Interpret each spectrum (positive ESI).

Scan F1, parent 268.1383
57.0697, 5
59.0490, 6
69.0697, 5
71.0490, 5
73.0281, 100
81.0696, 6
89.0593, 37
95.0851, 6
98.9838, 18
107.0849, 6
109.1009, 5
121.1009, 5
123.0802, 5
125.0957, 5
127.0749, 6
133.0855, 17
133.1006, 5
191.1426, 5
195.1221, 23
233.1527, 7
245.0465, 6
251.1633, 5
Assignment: Fragments: 89.0593 C4H9O2+, 73.0281 C3H5O2+. Ion C10H22NO7+, likely [M+NH4]+ of C10H18O7; structure open. Confidence 0.94. Retention 20.9 min.

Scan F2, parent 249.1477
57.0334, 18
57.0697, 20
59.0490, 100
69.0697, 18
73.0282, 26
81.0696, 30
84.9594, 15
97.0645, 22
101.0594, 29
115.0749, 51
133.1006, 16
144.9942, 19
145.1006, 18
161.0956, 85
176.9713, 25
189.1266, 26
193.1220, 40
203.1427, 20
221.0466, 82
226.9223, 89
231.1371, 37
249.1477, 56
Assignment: Fragments: 161.0956 C11H13O+, 115.0749 C6H11O2+, 59.0490 C3H7O+. Ion C15H21O3+, likely [M+H]+ of C15H20O3; structure open. Confidence 0.90. Retention 20.9 min.

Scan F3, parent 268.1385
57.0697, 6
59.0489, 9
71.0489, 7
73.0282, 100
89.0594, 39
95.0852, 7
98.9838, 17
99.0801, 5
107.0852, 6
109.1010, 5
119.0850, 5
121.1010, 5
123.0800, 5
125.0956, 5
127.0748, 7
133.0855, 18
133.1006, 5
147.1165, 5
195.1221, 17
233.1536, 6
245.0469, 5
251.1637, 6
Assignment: Main product ions: 195.1221 C8H19O5+, 89.0594 C4H9O2+, 73.0282 C3H5O2+. Ion C10H22NO7+, likely [M+NH4]+ of C10H18O7; structure open. Confidence 0.94. Retention 20.9 min.

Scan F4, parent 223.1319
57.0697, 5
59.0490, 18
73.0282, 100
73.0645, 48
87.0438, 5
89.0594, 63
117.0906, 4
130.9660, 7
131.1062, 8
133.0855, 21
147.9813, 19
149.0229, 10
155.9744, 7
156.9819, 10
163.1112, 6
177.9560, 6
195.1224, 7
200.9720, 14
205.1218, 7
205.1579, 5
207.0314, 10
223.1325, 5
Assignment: Ion C13H19O3+, likely [M+H]+ of C13H18O3; structure open. Confidence 0.92. Retention 20.9 min.

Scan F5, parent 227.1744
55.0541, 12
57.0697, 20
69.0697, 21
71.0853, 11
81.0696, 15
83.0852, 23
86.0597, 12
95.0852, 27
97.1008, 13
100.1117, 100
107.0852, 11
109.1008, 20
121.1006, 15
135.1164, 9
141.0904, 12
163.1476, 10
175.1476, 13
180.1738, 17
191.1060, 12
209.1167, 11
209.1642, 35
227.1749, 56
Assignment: Assigned ions: 209.1642 C12H21N2O+, 100.1117 C6H14N+. Best ion formula, uncertain: C12H23N2O2+. Confidence 0.79. Retention 21.0 min.

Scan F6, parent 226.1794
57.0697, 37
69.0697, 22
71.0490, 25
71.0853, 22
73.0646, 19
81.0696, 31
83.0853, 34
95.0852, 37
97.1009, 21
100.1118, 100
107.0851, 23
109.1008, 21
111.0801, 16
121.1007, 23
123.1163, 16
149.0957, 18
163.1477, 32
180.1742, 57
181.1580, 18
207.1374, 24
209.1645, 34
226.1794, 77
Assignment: Main product ions: 180.1742 C12H22N+, 100.1118 C6H14N+, 95.0852 C7H11+. Ion formula C13H24NO2+; adduct and structure open. Confidence 1.00. Retention 21.0 min.

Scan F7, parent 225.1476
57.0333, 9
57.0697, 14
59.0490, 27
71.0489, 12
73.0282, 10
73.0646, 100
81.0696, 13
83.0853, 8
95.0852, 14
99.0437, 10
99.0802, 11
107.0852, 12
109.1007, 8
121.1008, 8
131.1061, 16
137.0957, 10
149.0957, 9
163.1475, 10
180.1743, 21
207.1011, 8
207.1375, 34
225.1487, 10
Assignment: Assigned ions: 207.1375 C13H19O2+, 131.1061 C7H15O2+, 73.0646 C4H9O+, 59.0490 C3H7O+. Ion formula C13H21O3+; adduct and structure open. Confidence 1.00. Retention 21.0 min.

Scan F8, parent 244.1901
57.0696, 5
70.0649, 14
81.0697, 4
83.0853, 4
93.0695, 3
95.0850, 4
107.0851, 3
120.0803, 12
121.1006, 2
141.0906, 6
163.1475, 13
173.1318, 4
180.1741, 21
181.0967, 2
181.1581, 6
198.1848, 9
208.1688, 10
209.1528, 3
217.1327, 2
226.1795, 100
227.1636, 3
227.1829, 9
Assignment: Fragment formulas: 226.1795 C13H24NO2+, 180.1741 C12H22N+, 70.0649 C4H8N+. Ion C13H26NO3+, likely [M+H]+ of C13H25NO3; structure open. Likely class: Fatty Acyls. Confidence 0.95. Retention 21.0 min.
Possible structures for C13H25NO3 [M+H]+ (probability): 13-amino-13-oxotridecanoic acid, NC(=O)CCCCCCCCCCCC(=O)O (in silico) (21%) | not listed (79%)

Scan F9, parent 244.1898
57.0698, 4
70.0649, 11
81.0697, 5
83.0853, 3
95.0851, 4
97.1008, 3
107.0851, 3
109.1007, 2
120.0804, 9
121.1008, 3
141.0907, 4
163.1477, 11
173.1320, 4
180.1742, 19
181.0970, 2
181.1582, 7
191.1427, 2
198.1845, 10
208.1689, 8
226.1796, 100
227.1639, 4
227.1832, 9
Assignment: Fragment formulas: 226.1796 C13H24NO2+, 180.1742 C12H22N+. Ion C13H26NO3+, likely [M+H]+ of C13H25NO3; structure open. Confidence 0.96. Retention 21.0 min.
Possible structures for C13H25NO3 [M+H]+ (probability): 13-amino-13-oxotridecanoic acid, NC(=O)CCCCCCCCCCCC(=O)O (in silico) (21%) | not listed (79%)

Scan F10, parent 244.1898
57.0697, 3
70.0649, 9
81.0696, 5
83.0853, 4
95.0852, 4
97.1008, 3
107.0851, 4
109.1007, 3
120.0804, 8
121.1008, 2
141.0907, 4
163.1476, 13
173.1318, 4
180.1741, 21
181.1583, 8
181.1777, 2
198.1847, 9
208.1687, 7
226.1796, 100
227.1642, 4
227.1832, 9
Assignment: Fragment formulas: 226.1796 C13H24NO2+, 180.1741 C12H22N+, 163.1476 C12H19+. Ion C13H26NO3+, likely [M+H]+ of C13H25NO3; structure open. Likely class: Fatty Acyls. Confidence 0.96. Retention 21.1 min.
Possible structures for C13H25NO3 [M+H]+ (probability): 13-amino-13-oxotridecanoic acid, NC(=O)CCCCCCCCCCCC(=O)O (in silico) (21%) | not listed (79%)

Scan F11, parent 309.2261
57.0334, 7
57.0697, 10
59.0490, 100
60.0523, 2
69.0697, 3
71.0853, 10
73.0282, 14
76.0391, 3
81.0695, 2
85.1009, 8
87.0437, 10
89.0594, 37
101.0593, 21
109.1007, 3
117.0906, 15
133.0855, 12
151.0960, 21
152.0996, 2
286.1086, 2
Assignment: Peaks explained: 151.0960 C6H15O4+, 117.0906 C6H13O2+, 101.0593 C5H9O2+, 89.0594 C4H9O2+, 73.0282 C3H5O2+, 59.0490 C3H7O+. Ion C15H33O6+, likely [M+H]+ of C15H32O6; structure open. Likely class: Organooxygen compounds. Confidence 0.99. Retention 21.1 min.

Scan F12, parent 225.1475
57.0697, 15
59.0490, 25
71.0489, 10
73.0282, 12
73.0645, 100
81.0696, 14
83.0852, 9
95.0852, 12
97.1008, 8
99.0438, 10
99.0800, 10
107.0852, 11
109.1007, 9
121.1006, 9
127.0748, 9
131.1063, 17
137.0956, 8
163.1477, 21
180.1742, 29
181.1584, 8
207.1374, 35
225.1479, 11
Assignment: Main product ions: 207.1374 C13H19O2+, 163.1477 C12H19+, 73.0645 C4H9O+, 59.0490 C3H7O+. Ion formula C13H21O3+; adduct and structure open. Confidence 1.00. Retention 21.1 min.

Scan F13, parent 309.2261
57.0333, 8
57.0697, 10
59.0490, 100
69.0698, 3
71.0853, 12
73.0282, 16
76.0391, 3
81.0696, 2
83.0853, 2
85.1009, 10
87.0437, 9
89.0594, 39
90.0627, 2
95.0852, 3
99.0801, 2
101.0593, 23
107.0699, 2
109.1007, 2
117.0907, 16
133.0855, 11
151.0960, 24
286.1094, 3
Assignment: Main product ions: 151.0960 C6H15O4+, 89.0594 C4H9O2+, 59.0490 C3H7O+. Ion C15H33O6+, likely [M+H]+ of C15H32O6; structure open. Likely class: Organooxygen compounds. Confidence 0.99. Retention 21.1 min.

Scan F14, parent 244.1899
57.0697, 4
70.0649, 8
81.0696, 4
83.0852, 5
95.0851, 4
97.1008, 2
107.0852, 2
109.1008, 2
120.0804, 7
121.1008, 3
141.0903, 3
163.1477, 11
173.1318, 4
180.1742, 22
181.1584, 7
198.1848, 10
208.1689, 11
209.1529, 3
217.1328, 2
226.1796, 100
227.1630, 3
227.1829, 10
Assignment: Fragment formulas: 226.1796 C13H24NO2+, 208.1689 C13H22NO+, 180.1742 C12H22N+, 163.1477 C12H19+. Ion C13H26NO3+, likely [M+H]+ of C13H25NO3; structure open. Likely class: Fatty Acyls. Confidence 0.96. Retention 21.1 min.
Possible structures for C13H25NO3 [M+H]+ (probability): 13-amino-13-oxotridecanoic acid, NC(=O)CCCCCCCCCCCC(=O)O (in silico) (21%) | not listed (79%)

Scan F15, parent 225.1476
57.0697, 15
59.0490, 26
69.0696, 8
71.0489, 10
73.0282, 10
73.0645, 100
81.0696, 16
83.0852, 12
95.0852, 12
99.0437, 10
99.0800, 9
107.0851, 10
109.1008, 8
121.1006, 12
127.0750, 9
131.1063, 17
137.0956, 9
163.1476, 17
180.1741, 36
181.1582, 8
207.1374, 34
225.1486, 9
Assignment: Main product ions: 207.1374 C13H19O2+, 131.1063 C7H15O2+, 73.0645 C4H9O+, 59.0490 C3H7O+. Ion C13H21O3+, likely [M+H]+ of C13H20O3; structure open. Confidence 0.96. Retention 21.1 min.

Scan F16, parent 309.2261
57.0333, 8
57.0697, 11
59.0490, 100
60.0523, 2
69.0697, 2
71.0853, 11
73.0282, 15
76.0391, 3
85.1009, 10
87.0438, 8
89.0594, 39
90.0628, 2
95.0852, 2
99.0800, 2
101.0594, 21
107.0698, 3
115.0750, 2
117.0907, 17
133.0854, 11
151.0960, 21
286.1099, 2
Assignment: Peaks explained: 151.0960 C6H15O4+, 101.0594 C5H9O2+, 89.0594 C4H9O2+, 59.0490 C3H7O+. Ion C15H33O6+, likely [M+H]+ of C15H32O6; structure open. Confidence 0.99. Retention 21.1 min.

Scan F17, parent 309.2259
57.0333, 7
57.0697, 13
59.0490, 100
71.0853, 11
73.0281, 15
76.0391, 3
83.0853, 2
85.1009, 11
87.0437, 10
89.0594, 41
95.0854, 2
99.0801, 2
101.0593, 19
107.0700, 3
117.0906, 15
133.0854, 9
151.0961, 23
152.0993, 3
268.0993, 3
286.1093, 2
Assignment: Main product ions: 151.0961 C6H15O4+, 117.0906 C6H13O2+, 101.0593 C5H9O2+, 89.0594 C4H9O2+, 73.0281 C3H5O2+, 59.0490 C3H7O+. Ion C15H33O6+, likely [M+H]+ of C15H32O6; structure open. Likely class: Organooxygen compounds. Confidence 0.99. Retention 21.1 min.

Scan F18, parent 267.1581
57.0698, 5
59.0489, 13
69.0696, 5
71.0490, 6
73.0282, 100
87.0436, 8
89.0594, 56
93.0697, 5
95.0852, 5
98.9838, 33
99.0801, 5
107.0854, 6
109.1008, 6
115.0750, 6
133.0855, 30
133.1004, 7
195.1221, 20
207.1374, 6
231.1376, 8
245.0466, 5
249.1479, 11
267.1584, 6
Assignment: Fragment formulas: 73.0282 C3H5O2+, 59.0489 C3H7O+. Ion C15H23O4+, likely [M+H]+ of C15H22O4; structure open. Confidence 0.95. Retention 21.1 min.

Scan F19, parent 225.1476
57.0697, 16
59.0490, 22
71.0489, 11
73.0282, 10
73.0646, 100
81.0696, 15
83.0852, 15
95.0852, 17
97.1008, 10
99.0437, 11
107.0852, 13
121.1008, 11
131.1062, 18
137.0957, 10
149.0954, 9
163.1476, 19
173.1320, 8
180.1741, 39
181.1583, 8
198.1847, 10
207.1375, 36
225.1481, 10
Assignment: Peaks explained: 207.1375 C13H19O2+, 163.1476 C12H19+, 131.1062 C7H15O2+, 95.0852 C7H11+, 73.0646 C4H9O+, 59.0490 C3H7O+. Ion C13H21O3+, likely [M+H]+ of C13H20O3; structure open. Confidence 0.95. Retention 21.1 min.

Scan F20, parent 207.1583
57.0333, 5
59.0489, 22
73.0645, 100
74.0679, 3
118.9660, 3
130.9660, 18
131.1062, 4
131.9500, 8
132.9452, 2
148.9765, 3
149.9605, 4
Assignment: Fragments: 131.1062 C7H15O2+, 73.0645 C4H9O+, 59.0489 C3H7O+, 57.0333 C3H5O+. Ion C10H23O4+, likely [M+H]+ of C10H22O4; structure open. Likely class: Organooxygen compounds. Confidence 0.99. Retention 21.1 min.
Possible structures for C10H22O4 [M+H]+ (probability): COCC(C)OCC(C)OCC(C)O (37%) | 2-[2-(2-methoxypropoxy)propoxy]propan-1-ol, COC(C)COC(C)COC(C)CO (7%) | 1-[2-(2-methoxypropoxy)propoxy]propan-2-ol, COC(C)COC(C)COCC(C)O (5%) | not listed (51%)

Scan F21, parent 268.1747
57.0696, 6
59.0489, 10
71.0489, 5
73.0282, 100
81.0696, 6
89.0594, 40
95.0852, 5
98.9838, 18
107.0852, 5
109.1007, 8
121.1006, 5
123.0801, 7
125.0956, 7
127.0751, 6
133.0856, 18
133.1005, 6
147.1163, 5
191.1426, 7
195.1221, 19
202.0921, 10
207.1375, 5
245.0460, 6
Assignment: Peaks explained: 195.1221 C8H19O5+, 89.0594 C4H9O2+, 73.0282 C3H5O2+, 59.0489 C3H7O+. Ion C11H26NO6+, likely [M+NH4]+ of C11H22O6; structure open. Confidence 0.98. Retention 21.1 min.

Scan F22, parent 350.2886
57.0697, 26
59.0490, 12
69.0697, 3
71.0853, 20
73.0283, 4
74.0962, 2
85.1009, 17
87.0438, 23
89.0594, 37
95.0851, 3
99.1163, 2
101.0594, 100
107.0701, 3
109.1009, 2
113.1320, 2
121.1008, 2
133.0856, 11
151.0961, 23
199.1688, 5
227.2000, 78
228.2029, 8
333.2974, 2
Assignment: Fragment formulas: 101.0594 C5H9O2+, 87.0438 C4H7O2+, 57.0697 C4H9+. Ion C18H40NO5+, likely [M+NH4]+ of C18H36O5; structure open. Confidence 0.91. Retention 21.1 min.
Possible structures for C18H36O5 [M+NH4]+ (probability): 2-[2-(2-hydroxyethoxy)ethoxy]ethyl dodecanoate, CCCCCCCCCCCC(=O)OCCOCCOCCO (23%) | not listed (77%)

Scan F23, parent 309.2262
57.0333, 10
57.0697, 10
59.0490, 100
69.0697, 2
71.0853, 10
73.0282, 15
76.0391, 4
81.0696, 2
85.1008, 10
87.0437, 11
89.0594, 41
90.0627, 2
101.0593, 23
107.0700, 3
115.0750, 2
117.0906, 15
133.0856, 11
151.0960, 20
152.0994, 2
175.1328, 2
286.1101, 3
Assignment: Peaks explained: 101.0593 C5H9O2+, 89.0594 C4H9O2+, 59.0490 C3H7O+. Ion C15H33O6+, likely [M+H]+ of C15H32O6; structure open. Confidence 0.99. Retention 21.1 min.

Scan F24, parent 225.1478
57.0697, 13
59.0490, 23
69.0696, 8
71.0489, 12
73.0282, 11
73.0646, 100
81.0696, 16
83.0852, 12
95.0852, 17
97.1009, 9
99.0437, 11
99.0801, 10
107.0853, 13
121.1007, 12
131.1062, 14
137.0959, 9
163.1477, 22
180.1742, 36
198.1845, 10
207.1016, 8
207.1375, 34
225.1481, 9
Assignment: Main product ions: 207.1375 C13H19O2+, 73.0646 C4H9O+. Ion C13H21O3+, likely [M+H]+ of C13H20O3; structure open. Confidence 0.95. Retention 21.1 min.

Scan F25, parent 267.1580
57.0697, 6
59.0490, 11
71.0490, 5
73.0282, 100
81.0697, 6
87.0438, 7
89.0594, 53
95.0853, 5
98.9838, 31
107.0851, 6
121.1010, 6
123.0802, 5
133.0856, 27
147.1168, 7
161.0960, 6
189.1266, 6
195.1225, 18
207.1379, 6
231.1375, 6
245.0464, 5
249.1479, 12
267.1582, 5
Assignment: Fragments: 249.1479 C15H21O3+, 73.0282 C3H5O2+. Ion C15H23O4+, likely [M+H]+ of C15H22O4; structure open. Confidence 0.95. Retention 21.1 min.

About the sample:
Organism or sample type: Archangium primigenium
Instrument: Orbitrap Fusion
Method: Orbitrap Fusion
Title: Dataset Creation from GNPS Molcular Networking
Tags: Archangium
Repository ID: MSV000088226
